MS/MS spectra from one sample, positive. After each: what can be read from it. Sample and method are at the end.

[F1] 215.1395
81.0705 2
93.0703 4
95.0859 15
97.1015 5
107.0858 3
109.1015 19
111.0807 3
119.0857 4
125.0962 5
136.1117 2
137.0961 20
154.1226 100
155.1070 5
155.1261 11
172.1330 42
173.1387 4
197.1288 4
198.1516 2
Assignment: C10H19N2O3+; most likely C10H18N2O3 as [M+H]+. No structure assigned. tR 136 s.
Peak assignments: m/z 172.1330 C9H18NO2+; m/z 155.1070 C9H15O2+; m/z 154.1226 C9H16NO+; m/z 137.0961 C9H13O+; m/z 125.0962 C8H13O+; m/z 119.0857 C9H11+; m/z 109.1015 C8H13+; m/z 97.1015 C7H13+; m/z 95.0859 C7H11+; m/z 93.0703 C7H9+
Possible structures for C10H18N2O3 [M+H]+ (probability): Dethiobiotin, CC1NC(=O)NC1CCCCCC(=O)O 39%; 2-[1-[(carbamoylamino)methyl]cyclohexyl]acetic acid, NC(=O)NCC1(CC(=O)O)CCCCC1 4%; not listed 57%

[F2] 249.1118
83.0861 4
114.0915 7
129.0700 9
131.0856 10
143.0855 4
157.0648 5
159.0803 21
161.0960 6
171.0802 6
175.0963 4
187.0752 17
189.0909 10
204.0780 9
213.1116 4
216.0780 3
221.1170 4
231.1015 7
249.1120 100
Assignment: The ion is C14H17O4+. tR 137 s.
Peak assignments: m/z 249.1120 C14H17O4+ precursor; m/z 231.1015 C14H15O3+; m/z 221.1170 C13H17O3+; m/z 216.0780 C13H12O3+•; m/z 204.0780 C12H12O3+•; m/z 189.0909 C12H13O2+; m/z 187.0752 C12H11O2+; m/z 171.0802 C12H11O+; m/z 161.0960 C11H13O+; m/z 159.0803 C11H11O+; m/z 157.0648 C11H9O+; m/z 143.0855 C11H11+; m/z 131.0856 C10H11+; m/z 129.0700 C10H9+; m/z 83.0861 C6H11+

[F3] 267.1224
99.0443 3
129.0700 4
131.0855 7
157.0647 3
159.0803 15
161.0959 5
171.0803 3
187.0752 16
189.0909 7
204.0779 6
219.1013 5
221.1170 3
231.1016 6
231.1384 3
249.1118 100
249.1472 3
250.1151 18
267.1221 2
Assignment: C14H19O5+; most likely C14H18O5 as [M+H]+. No structure assigned. tR 138 s.
Peak assignments: m/z 267.1221 C14H19O5+ precursor; m/z 249.1118 C14H17O4+; m/z 231.1016 C14H15O3+; m/z 219.1013 C13H15O3+; m/z 189.0909 C12H13O2+; m/z 187.0752 C12H11O2+; m/z 161.0959 C11H13O+; m/z 159.0803 C11H11O+; m/z 131.0855 C10H11+; m/z 129.0700 C10H9+

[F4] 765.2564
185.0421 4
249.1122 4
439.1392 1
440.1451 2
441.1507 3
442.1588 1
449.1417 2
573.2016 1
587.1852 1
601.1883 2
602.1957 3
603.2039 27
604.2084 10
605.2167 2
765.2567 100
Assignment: Neutral formula C34H46O18 ([M+Na]+); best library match Eleutheroside E, SMILES COc1cc(C2OCC3C(c4cc(OC)c(OC5OC(CO)C(O)C(O)C5O)c(OC)c4)OCC23)cc(OC)c1OC1OC(CO)C(O)C(O)C1O. Stereochemistry is not determined. Belongs to Lignan glycosides. tR 139 s.
Peak assignments: m/z 765.2567 C34H46NaO18+ precursor; m/z 603.2039 C28H36NaO13+; m/z 602.1957 C28H35NaO13+•; m/z 601.1883 C28H34NaO13+; m/z 449.1417 C20H26NaO10+; m/z 441.1507 C22H26NaO8+; m/z 185.0421 C6H10NaO5+

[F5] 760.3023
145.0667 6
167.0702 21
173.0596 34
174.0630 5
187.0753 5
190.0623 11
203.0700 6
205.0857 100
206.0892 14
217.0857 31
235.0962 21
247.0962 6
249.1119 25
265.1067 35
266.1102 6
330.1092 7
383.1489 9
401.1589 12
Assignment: Level 2: Eleutheroside E | C34H46O18 | [M+NH4]+ | COc1cc(C2OCC3C(c4cc(OC)c(OC5OC(CO)C(O)C(O)C5O)c(OC)c4)OCC23)cc(OC)c1OC1OC(CO)C(O)C(O)C1O A positional isomer or stereoisomer could give the same spectrum. Belongs to Lignans, neolignans and related compounds / Lignan glycosides. tR 139 s.
Peak assignments: m/z 401.1589 C22H25O7+; m/z 383.1489 C22H23O6+; m/z 265.1067 C14H17O5+; m/z 247.0962 C14H15O4+; m/z 235.0962 C13H15O4+; m/z 217.0857 C13H13O3+; m/z 205.0857 C12H13O3+; m/z 203.0700 C12H11O3+; m/z 190.0623 C11H10O3+•; m/z 187.0753 C12H11O2+; m/z 173.0596 C11H9O2+; m/z 167.0702 C9H11O3+

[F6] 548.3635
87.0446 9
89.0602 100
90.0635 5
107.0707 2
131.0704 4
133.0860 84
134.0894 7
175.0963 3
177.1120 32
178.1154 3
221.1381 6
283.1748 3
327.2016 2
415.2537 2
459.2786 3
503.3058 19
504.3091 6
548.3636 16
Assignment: C24H54NO12+; most likely C24H50O12 as [M+NH4]+. No structure assigned. Likely class: Organooxygen compounds. tR 140 s.
Peak assignments: m/z 548.3636 C24H54NO12+ precursor; m/z 503.3058 C22H47O12+; m/z 221.1381 C10H21O5+; m/z 177.1120 C8H17O4+; m/z 131.0704 C6H11O3+; m/z 89.0602 C4H9O2+; m/z 87.0446 C4H7O2+
Possible structures for C24H50O12 [M+NH4]+ (probability): CCOCCOCCOCCOCCOCCOCCOCCOCCOCCOCCOCCO (in silico) 13%; not listed 87%

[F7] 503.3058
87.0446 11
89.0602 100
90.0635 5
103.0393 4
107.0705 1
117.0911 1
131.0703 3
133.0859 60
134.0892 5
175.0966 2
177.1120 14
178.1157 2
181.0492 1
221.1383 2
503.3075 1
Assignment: [M+H]+, C22H46O12, O(CCO)CCOCCOCCOCCOCCOCCOCCOCCOCCOCCO, undecaethylene glycol [level 2]. Compound class: Organic oxygen compounds > Organooxygen compounds. Possibly an in-source product of F6. tR 141 s.
Peak assignments: m/z 503.3075 C22H47O12+ precursor; m/z 221.1383 C10H21O5+ from *CCOCCOCCOCCOCCO; m/z 177.1120 C8H17O4+ from *CCOCCOCCOCCO; m/z 175.0966 C8H15O4+; m/z 131.0703 C6H11O3+; m/z 117.0911 C6H13O2+; m/z 107.0705 C4H11O3+ from *OCCOCCO; m/z 89.0602 C4H9O2+ from *CCOCCO; m/z 87.0446 C4H7O2+

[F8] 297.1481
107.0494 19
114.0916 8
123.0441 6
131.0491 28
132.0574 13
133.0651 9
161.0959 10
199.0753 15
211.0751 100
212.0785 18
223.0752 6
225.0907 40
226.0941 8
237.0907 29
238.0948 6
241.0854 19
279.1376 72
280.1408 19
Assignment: The ion is C19H21O3+. tR 141 s.
Peak assignments: m/z 279.1376 C19H19O2+; m/z 241.0854 C15H13O3+; m/z 237.0907 C16H13O2+; m/z 225.0907 C15H13O2+; m/z 223.0752 C15H11O2+; m/z 211.0751 C14H11O2+; m/z 199.0753 C13H11O2+; m/z 161.0959 C11H13O+; m/z 133.0651 C9H9O+; m/z 132.0574 C9H8O+•; m/z 131.0491 C9H7O+; m/z 123.0441 C7H7O2+; m/z 107.0494 C7H7O+

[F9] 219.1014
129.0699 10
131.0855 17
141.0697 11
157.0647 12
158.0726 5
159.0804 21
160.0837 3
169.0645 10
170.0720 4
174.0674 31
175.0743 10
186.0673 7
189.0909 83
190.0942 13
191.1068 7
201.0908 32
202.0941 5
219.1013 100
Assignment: The ion is C13H15O3+. May be an in-source fragment. tR 142 s.
Peak assignments: m/z 219.1013 C13H15O3+ precursor; m/z 201.0908 C13H13O2+; m/z 191.1068 C12H15O2+; m/z 189.0909 C12H13O2+; m/z 174.0674 C11H10O2+•; m/z 169.0645 C12H9O+; m/z 159.0804 C11H11O+; m/z 157.0647 C11H9O+; m/z 141.0697 C11H9+; m/z 131.0855 C10H11+; m/z 129.0699 C10H9+

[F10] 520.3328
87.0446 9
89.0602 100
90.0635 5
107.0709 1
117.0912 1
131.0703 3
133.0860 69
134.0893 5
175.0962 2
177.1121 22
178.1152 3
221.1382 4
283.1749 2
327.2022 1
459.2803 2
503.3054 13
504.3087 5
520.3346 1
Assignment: C22H46O12, seen as [M+NH4]+. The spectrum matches undecaethylene glycol, OCCOCCOCCOCCOCCOCCOCCOCCOCCOCCOCCO (MSI level 2). Belongs to Organic oxygen compounds > Organooxygen compounds. tR 143 s.
Peak assignments: m/z 520.3346 C22H50NO12+ precursor; m/z 503.3054 C22H47O12+; m/z 221.1382 C10H21O5+ from *CCOCCOCCOCCOCCO; m/z 177.1121 C8H17O4+ from *CCOCCOCCOCCO; m/z 175.0962 C8H15O4+; m/z 131.0703 C6H11O3+; m/z 89.0602 C4H9O2+ from *CCOCCO; m/z 87.0446 C4H7O2+

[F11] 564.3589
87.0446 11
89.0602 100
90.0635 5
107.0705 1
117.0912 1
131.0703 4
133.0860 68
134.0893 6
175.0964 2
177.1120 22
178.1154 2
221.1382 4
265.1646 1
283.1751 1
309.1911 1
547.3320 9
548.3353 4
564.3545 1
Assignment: Level 2: dodecaethylene glycol | C24H50O13 | [M+NH4]+ | OCCOCCOCCOCCOCCOCCOCCOCCOCCOCCOCCOCCO. Compound class: Organic oxygen compounds > Organooxygen compounds. tR 145 s.
Peak assignments: m/z 564.3545 C24H54NO13+ precursor; m/z 547.3320 C24H51O13+; m/z 309.1911 C14H29O7+ from *CCOCCOCCOCCOCCOCCOCCO; m/z 265.1646 C12H25O6+ from *CCOCCOCCOCCOCCOCCO; m/z 221.1382 C10H21O5+ from *CCOCCOCCOCCOCCO; m/z 177.1120 C8H17O4+ from *CCOCCOCCOCCO; m/z 175.0964 C8H15O4+; m/z 131.0703 C6H11O3+; m/z 117.0912 C6H13O2+; m/z 89.0602 C4H9O2+ from *CCOCCO; m/z 87.0446 C4H7O2+

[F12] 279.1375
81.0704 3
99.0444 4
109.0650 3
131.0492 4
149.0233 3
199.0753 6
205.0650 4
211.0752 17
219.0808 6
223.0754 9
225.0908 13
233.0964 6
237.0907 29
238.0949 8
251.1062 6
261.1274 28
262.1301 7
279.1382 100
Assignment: The ion is C19H19O2+. tR 149 s.
Peak assignments: m/z 279.1382 C19H19O2+ precursor; m/z 261.1274 C19H17O+; m/z 251.1062 C17H15O2+; m/z 237.0907 C16H13O2+; m/z 233.0964 C17H13O+; m/z 225.0908 C15H13O2+; m/z 223.0754 C15H11O2+; m/z 219.0808 C16H11O+; m/z 211.0752 C14H11O2+; m/z 205.0650 C15H9O+; m/z 199.0753 C13H11O2+; m/z 131.0492 C9H7O+; m/z 109.0650 C7H9O+; m/z 99.0444 C5H7O2+; m/z 81.0704 C6H9+

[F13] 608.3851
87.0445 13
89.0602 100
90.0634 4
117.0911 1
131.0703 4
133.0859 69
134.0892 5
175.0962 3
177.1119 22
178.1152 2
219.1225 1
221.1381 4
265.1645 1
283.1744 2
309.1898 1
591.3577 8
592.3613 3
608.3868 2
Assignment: Putatively HO-PEG13-OH (C26H54O14, [M+NH4]+): OCCOCCOCCOCCOCCOCCOCCOCCOCCOCCOCCOCCOCCO. tR 149 s.
Peak assignments: m/z 608.3868 C26H58NO14+ precursor; m/z 309.1898 C14H29O7+ from *CCOCCOCCOCCOCCOCCOCCO; m/z 265.1645 C12H25O6+ from *CCOCCOCCOCCOCCOCCO; m/z 221.1381 C10H21O5+ from *CCOCCOCCOCCOCCO; m/z 219.1225 C10H19O5+; m/z 177.1119 C8H17O4+ from *CCOCCOCCOCCO; m/z 117.0911 C6H13O2+; m/z 89.0602 C4H9O2+ from *CCOCCO; m/z 87.0445 C4H7O2+

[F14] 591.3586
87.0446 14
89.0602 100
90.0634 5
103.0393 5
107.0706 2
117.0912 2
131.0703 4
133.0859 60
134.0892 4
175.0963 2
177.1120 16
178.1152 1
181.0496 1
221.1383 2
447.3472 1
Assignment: HO-PEG13-OH, C26H54O14, [M+H]+, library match (level 2). SMILES OCCOCCOCCOCCOCCOCCOCCOCCOCCOCCOCCOCCOCCO. tR 150 s.
Peak assignments: m/z 221.1383 C10H21O5+ from *CCOCCOCCOCCOCCO; m/z 177.1120 C8H17O4+ from *CCOCCOCCOCCO; m/z 175.0963 C8H15O4+; m/z 131.0703 C6H11O3+; m/z 117.0912 C6H13O2+; m/z 89.0602 C4H9O2+ from *CCOCCO; m/z 87.0446 C4H7O2+

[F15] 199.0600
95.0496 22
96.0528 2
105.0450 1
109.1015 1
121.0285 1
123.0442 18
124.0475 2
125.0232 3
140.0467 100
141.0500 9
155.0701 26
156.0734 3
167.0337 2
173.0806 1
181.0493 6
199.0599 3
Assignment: [M+H]+, C9H10O5, COc1cc(C(=O)O)cc(OC)c1O, Syringic acid [level 2]. Belongs to Benzenoids > Benzene and substituted derivatives. tR 151 s.
Peak assignments: m/z 199.0599 C9H11O5+ precursor; m/z 181.0493 C9H9O4+; m/z 167.0337 C8H7O4+; m/z 155.0701 C8H11O3+; m/z 140.0467 C7H8O3+•; m/z 125.0232 C6H5O3+; m/z 123.0442 C7H7O2+; m/z 121.0285 C7H5O2+; m/z 95.0496 C6H7O+

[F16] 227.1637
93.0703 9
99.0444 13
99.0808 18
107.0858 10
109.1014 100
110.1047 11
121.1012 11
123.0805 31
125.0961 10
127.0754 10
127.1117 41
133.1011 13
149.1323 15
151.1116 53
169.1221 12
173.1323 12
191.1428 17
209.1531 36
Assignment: The ion is C13H23O3+. tR 152 s.
Peak assignments: m/z 209.1531 C13H21O2+; m/z 191.1428 C13H19O+; m/z 173.1323 C13H17+; m/z 169.1221 C10H17O2+; m/z 151.1116 C10H15O+; m/z 149.1323 C11H17+; m/z 127.1117 C8H15O+; m/z 127.0754 C7H11O2+; m/z 125.0961 C8H13O+; m/z 123.0805 C8H11O+; m/z 121.1012 C9H13+; m/z 109.1014 C8H13+; m/z 107.0858 C8H11+; m/z 99.0808 C6H11O+; m/z 99.0444 C5H7O2+; m/z 93.0703 C7H9+

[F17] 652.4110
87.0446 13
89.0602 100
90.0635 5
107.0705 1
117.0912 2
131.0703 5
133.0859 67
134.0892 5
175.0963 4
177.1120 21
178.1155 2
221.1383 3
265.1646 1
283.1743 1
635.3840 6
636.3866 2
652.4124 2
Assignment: Level 3: C28H58O15 | [M+NH4]+ | HO-PEG14-OH or isomer | O(CCOCCOCCOCCO)CCOCCOCCOCCOCCOCCOCCOCCOCCOCCO. tR 154 s.
Peak assignments: m/z 652.4124 C28H62NO15+ precursor; m/z 221.1383 C10H21O5+; m/z 177.1120 C8H17O4+; m/z 175.0963 C8H15O4+; m/z 131.0703 C6H11O3+; m/z 117.0912 C6H13O2+; m/z 89.0602 C4H9O2+; m/z 87.0446 C4H7O2+

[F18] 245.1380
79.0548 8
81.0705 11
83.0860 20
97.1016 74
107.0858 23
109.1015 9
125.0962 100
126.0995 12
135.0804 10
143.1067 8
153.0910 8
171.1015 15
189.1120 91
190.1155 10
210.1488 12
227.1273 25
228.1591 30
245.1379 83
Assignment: The ion is C12H21O5+. tR 156 s.
Peak assignments: m/z 245.1379 C12H21O5+ precursor; m/z 227.1273 C12H19O4+; m/z 189.1120 C9H17O4+; m/z 171.1015 C9H15O3+; m/z 153.0910 C9H13O2+; m/z 143.1067 C8H15O2+; m/z 135.0804 C9H11O+; m/z 125.0962 C8H13O+; m/z 109.1015 C8H13+; m/z 107.0858 C8H11+; m/z 97.1016 C7H13+; m/z 83.0860 C6H11+; m/z 81.0705 C6H9+; m/z 79.0548 C6H7+

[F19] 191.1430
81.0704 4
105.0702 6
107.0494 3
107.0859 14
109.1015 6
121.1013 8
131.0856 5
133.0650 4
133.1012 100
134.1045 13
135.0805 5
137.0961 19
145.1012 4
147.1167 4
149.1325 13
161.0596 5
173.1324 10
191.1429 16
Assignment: The ion is C13H19O+. tR 159 s.
Peak assignments: m/z 191.1429 C13H19O+ precursor; m/z 173.1324 C13H17+; m/z 149.1325 C11H17+; m/z 137.0961 C9H13O+; m/z 135.0805 C9H11O+; m/z 131.0856 C10H11+; m/z 121.1013 C9H13+; m/z 109.1015 C8H13+; m/z 107.0859 C8H11+; m/z 105.0702 C8H9+

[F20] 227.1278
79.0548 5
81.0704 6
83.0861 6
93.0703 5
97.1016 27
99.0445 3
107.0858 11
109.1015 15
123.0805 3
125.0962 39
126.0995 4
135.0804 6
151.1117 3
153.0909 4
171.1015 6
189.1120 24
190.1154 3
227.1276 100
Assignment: The ion is C12H19O4+. tR 160 s.
Peak assignments: m/z 227.1276 C12H19O4+ precursor; m/z 189.1120 C9H17O4+; m/z 171.1015 C9H15O3+; m/z 153.0909 C9H13O2+; m/z 151.1117 C10H15O+; m/z 135.0804 C9H11O+; m/z 125.0962 C8H13O+; m/z 123.0805 C8H11O+; m/z 109.1015 C8H13+; m/z 107.0858 C8H11+; m/z 99.0445 C5H7O2+; m/z 97.1016 C7H13+; m/z 93.0703 C7H9+; m/z 83.0861 C6H11+; m/z 81.0704 C6H9+; m/z 79.0548 C6H7+

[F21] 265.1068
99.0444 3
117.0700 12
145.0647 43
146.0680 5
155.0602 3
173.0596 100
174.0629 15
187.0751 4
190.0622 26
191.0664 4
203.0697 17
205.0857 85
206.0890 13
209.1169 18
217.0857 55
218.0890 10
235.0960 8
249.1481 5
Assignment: The ion is C14H17O5+. tR 162 s.
Peak assignments: m/z 235.0960 C13H15O4+; m/z 217.0857 C13H13O3+; m/z 209.1169 C12H17O3+; m/z 205.0857 C12H13O3+; m/z 203.0697 C12H11O3+; m/z 190.0622 C11H10O3+•; m/z 187.0751 C12H11O2+; m/z 173.0596 C11H9O2+; m/z 145.0647 C10H9O+; m/z 117.0700 C9H9+

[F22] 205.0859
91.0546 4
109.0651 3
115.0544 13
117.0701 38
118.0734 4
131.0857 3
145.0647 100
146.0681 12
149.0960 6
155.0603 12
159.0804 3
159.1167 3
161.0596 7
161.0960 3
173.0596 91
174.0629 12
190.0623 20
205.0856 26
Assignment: Level 3: related to the [M+H-H2O]+ ion of Sinapyl alcohol, COc1cc(C=CCO)cc(OC)c1O, with +C (+12.0000 Da). Ion formula C12H13O3+. The link is tentative. Possibly an in-source product of F21. tR 162 s.
Peak assignments: m/z 205.0856 C12H13O3+ precursor; m/z 190.0623 C11H10O3+•; m/z 173.0596 C11H9O2+; m/z 161.0596 C10H9O2+; m/z 145.0647 C10H9O+; m/z 131.0857 C10H11+; m/z 117.0701 C9H9+; m/z 115.0544 C9H7+; m/z 109.0651 C7H9O+; m/z 91.0546 C7H7+

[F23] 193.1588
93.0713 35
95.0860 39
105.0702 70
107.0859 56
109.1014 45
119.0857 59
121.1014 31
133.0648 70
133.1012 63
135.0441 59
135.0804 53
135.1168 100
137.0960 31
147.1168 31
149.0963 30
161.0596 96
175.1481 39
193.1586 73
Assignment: The ion is C13H21O+. tR 167 s.
Peak assignments: m/z 193.1586 C13H21O+ precursor; m/z 175.1481 C13H19+; m/z 149.0963 C10H13O+; m/z 147.1168 C11H15+; m/z 137.0960 C9H13O+; m/z 135.1168 C10H15+; m/z 135.0804 C9H11O+; m/z 121.1014 C9H13+; m/z 119.0857 C9H11+; m/z 109.1014 C8H13+; m/z 107.0859 C8H11+; m/z 105.0702 C8H9+; m/z 95.0860 C7H11+

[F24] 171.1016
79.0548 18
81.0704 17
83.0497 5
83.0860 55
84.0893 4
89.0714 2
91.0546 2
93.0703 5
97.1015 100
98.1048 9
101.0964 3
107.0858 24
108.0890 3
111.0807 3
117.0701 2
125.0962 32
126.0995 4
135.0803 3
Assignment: The ion is C9H15O3+. tR 168 s.
Peak assignments: m/z 125.0962 C8H13O+; m/z 107.0858 C8H11+; m/z 97.1015 C7H13+; m/z 93.0703 C7H9+; m/z 83.0860 C6H11+; m/z 83.0497 C5H7O+; m/z 81.0704 C6H9+; m/z 79.0548 C6H7+

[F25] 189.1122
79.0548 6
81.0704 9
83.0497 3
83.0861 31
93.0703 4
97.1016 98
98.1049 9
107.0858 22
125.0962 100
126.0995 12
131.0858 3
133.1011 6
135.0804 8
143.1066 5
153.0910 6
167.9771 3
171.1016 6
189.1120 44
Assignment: Level 2: Azelaic acid | C9H16O4 | [M+H]+ | O=C(O)CCCCCCCC(=O)O Shorthand FA 9:1;O2. Compound class: Fatty Acyls. tR 169 s.
Peak assignments: m/z 189.1120 C9H17O4+ precursor; m/z 171.1016 C9H15O3+; m/z 153.0910 C9H13O2+; m/z 143.1066 C8H15O2+; m/z 135.0804 C9H11O+; m/z 125.0962 C8H13O+; m/z 107.0858 C8H11+; m/z 97.1016 C7H13+; m/z 93.0703 C7H9+; m/z 83.0861 C6H11+; m/z 83.0497 C5H7O+; m/z 81.0704 C6H9+; m/z 79.0548 C6H7+

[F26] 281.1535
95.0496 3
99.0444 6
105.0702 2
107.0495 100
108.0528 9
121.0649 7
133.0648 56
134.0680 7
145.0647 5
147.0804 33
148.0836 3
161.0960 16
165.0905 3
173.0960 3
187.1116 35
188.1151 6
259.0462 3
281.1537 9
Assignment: The ion is C19H21O2+. tR 170 s.
Peak assignments: m/z 281.1537 C19H21O2+ precursor; m/z 187.1116 C13H15O+; m/z 161.0960 C11H13O+; m/z 147.0804 C10H11O+; m/z 145.0647 C10H9O+; m/z 133.0648 C9H9O+; m/z 121.0649 C8H9O+; m/z 107.0495 C7H7O+; m/z 99.0444 C5H7O2+

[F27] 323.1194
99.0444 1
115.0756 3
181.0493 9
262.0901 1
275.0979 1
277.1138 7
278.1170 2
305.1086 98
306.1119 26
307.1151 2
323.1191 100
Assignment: No annotation. tR 174 s.

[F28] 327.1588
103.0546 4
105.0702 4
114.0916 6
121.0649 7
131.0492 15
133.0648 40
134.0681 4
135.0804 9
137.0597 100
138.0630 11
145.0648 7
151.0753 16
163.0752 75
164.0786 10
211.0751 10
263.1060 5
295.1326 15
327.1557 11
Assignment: The ion is C20H23O4+. tR 175 s.
Peak assignments: m/z 327.1557 C20H23O4+ precursor; m/z 295.1326 C19H19O3+; m/z 263.1060 C18H15O2+; m/z 211.0751 C14H11O2+; m/z 163.0752 C10H11O2+; m/z 151.0753 C9H11O2+; m/z 145.0648 C10H9O+; m/z 137.0597 C8H9O2+; m/z 135.0804 C9H11O+; m/z 133.0648 C9H9O+; m/z 131.0492 C9H7O+; m/z 121.0649 C8H9O+; m/z 105.0702 C8H9+; m/z 103.0546 C8H7+
Possible structures (probability): Secoisolariciresinol, COc1cc(CC(CO)C(CO)Cc2ccc(O)c(OC)c2)ccc1O as [M+H-2H2O]+ 30%; COc1ccc2c(c1)CC(C1COc3ccc(OC)cc3C1)CO2 as [M+H]+ 3%; not listed 67%

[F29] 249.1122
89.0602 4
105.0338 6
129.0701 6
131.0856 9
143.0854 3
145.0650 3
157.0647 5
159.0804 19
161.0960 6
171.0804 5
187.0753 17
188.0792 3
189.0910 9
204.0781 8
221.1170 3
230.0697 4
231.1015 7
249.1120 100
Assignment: The ion is C14H17O4+. tR 177 s.
Peak assignments: m/z 249.1120 C14H17O4+ precursor; m/z 231.1015 C14H15O3+; m/z 221.1170 C13H17O3+; m/z 204.0781 C12H12O3+•; m/z 189.0910 C12H13O2+; m/z 187.0753 C12H11O2+; m/z 171.0804 C12H11O+; m/z 161.0960 C11H13O+; m/z 159.0804 C11H11O+; m/z 157.0647 C11H9O+; m/z 145.0650 C10H9O+; m/z 143.0854 C11H11+; m/z 131.0856 C10H11+; m/z 129.0701 C10H9+; m/z 105.0338 C7H5O+

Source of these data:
Source: Homo sapiens
MS platform: Q Exactive
Preparation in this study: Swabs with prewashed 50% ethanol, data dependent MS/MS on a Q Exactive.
Material: skin or object surface swab
Extract: 50% ethanol swab
Dataset: MS Group 4 Person 4.1 through 4.4
MassIVE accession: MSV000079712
